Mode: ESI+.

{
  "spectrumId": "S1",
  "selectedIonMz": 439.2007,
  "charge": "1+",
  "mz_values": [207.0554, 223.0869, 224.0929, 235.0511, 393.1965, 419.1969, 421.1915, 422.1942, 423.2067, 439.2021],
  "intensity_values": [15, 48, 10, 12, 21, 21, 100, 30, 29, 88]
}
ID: Formula C28H26N2O3 ([M+H]+), rings plus double bonds: 17. No structure assigned. RT = 24.5 min.
Peaks: 207.0554: C13H7N2O+ | 223.0869: C14H11N2O+ | 393.1965: C27H25N2O+ | 421.1915: C28H25N2O2+ | 439.2021: C28H27N2O3+ (precursor)

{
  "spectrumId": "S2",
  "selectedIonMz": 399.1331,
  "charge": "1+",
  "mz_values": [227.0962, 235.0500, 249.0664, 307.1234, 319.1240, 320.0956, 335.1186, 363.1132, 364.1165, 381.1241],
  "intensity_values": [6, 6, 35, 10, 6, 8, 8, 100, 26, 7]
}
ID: Likely formula C24H18N2O4 ([M+H]+, ion C24H19N2O4+). Likely class: Diazanaphthalenes. RT = 24.6 min.
Peaks: 249.0664: C15H9N2O2+ | 307.1234: C22H15N2+ | 319.1240: C23H15N2+ | 335.1186: C23H15N2O+ | 363.1132: C24H15N2O2+ | 381.1241: C24H17N2O3+

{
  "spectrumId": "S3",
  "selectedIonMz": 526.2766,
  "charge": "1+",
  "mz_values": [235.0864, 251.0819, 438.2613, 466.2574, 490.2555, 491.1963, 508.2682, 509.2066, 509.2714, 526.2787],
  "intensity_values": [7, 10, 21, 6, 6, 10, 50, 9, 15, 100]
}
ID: Likely formula C28H41NO7 ([M+Na]+, ion C28H41NNaO7+). RT = 24.5 min.
Peaks: 438.2613: C25H37NNaO4+ | 466.2574: C26H37NNaO5+ | 508.2682: C28H39NNaO6+ | 526.2787: C28H41NNaO7+ (precursor)

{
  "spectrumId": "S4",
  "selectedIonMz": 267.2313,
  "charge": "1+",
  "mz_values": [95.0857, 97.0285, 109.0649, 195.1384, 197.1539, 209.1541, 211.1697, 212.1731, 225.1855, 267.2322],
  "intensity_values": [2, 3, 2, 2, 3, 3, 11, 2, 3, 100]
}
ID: Likely formula C17H30O2 ([M+H]+, ion C17H31O2+). RT = 24.8 min.
Peaks: 95.0857: C7H11+ | 97.0285: C5H5O2+ | 109.0649: C7H9O+ | 195.1384: C12H19O2+ | 197.1539: C12H21O2+ | 209.1541: C13H21O2+ | 211.1697: C13H23O2+ | 225.1855: C14H25O2+ | 267.2322: C17H31O2+ (precursor)

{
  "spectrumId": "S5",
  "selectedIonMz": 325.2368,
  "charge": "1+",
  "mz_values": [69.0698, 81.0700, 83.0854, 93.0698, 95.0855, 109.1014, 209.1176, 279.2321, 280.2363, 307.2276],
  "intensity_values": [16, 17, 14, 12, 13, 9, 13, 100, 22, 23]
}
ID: The ion is C19H33O4+. This ion alone may not settle the call. RT = 24.6 min.
Peaks: 69.0698: C5H9+ | 81.0700: C6H9+ | 83.0854: C6H11+ | 93.0698: C7H9+ | 95.0855: C7H11+ | 109.1014: C8H13+ | 209.1176: C12H17O3+ | 279.2321: C18H31O2+ | 307.2276: C19H31O3+

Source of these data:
Sample origin: Pseudomonas aurantiaca
Instrument: maXis
Preparation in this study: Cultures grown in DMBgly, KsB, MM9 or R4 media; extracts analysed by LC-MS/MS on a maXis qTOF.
Medium: KsB
Strain: PB-St2
Project: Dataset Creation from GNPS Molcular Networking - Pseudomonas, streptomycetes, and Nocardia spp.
